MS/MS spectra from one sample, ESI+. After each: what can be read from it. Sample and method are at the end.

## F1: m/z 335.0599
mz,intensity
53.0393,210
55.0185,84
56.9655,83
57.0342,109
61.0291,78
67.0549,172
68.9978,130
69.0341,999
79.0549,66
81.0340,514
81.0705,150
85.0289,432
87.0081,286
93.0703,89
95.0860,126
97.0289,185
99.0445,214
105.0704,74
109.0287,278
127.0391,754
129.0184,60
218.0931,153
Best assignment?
Ion formula probably C12H15O11+. Retention 9.8 min.
Peaks: 53.0393 C4H5+; 55.0185 C3H3O+; 57.0342 C3H5O+; 61.0291 C2H5O2+; 67.0549 C5H7+; 68.9978 C3HO2+; 69.0341 C4H5O+; 79.0549 C6H7+; 81.0340 C5H5O+; 81.0705 C6H9+; 85.0289 C4H5O2+; 87.0081 C3H3O3+; 93.0703 C7H9+; 95.0860 C7H11+; 97.0289 C5H5O2+; 99.0445 C5H7O2+; 105.0704 C8H9+; 109.0287 C6H5O2+; 127.0391 C6H7O3+; 129.0184 C5H5O4+

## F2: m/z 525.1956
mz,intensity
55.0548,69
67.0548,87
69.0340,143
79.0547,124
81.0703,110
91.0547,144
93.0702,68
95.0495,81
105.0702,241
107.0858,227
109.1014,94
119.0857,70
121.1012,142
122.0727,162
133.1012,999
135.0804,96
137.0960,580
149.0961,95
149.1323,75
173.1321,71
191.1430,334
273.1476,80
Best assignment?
Ion formula probably C25H33O12+. Retention 10.2 min.
Peaks: 55.0548 C4H7+; 67.0548 C5H7+; 69.0340 C4H5O+; 79.0547 C6H7+; 81.0703 C6H9+; 91.0547 C7H7+; 93.0702 C7H9+; 95.0495 C6H7O+; 105.0702 C8H9+; 107.0858 C8H11+; 109.1014 C8H13+; 119.0857 C9H11+; 121.1012 C9H13+; 122.0727 C8H10O+•; 133.1012 C10H13+; 135.0804 C9H11O+; 137.0960 C9H13O+; 149.0961 C10H13O+; 149.1323 C11H17+; 173.1321 C13H17+; 191.1430 C13H19O+

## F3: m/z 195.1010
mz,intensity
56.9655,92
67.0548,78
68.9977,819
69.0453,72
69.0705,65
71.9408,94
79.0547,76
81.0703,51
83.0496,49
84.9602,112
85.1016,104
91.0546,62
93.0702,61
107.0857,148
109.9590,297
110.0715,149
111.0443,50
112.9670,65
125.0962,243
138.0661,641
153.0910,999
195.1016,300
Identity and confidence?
Ion formula C11H15O3+; adduct and structure open. Retention 10.5 min.
Peaks: 67.0548 C5H7+; 68.9977 C3HO2+; 69.0705 C5H9+; 79.0547 C6H7+; 81.0703 C6H9+; 83.0496 C5H7O+; 91.0546 C7H7+; 93.0702 C7H9+; 107.0857 C8H11+ (loss of C3H4O3); 111.0443 C6H7O2+ (loss of C5H8O); 125.0962 C8H13O+ (loss of C3H2O2); 153.0910 C9H13O2+ (loss of C2H2O); 195.1016 precursor

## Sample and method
Sample origin: Arabidopsis thaliana
MS platform: Q Exactive
Setting: far-red enriched light
Genotype: sulfotransferase 2a mutant
Extract: methanol-water (1:1)
Material: leaves
Method: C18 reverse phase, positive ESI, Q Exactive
Treatment: wounding
Time: 1 h after wounding
Project: Athaliana WT mutant 0-6h positive mode
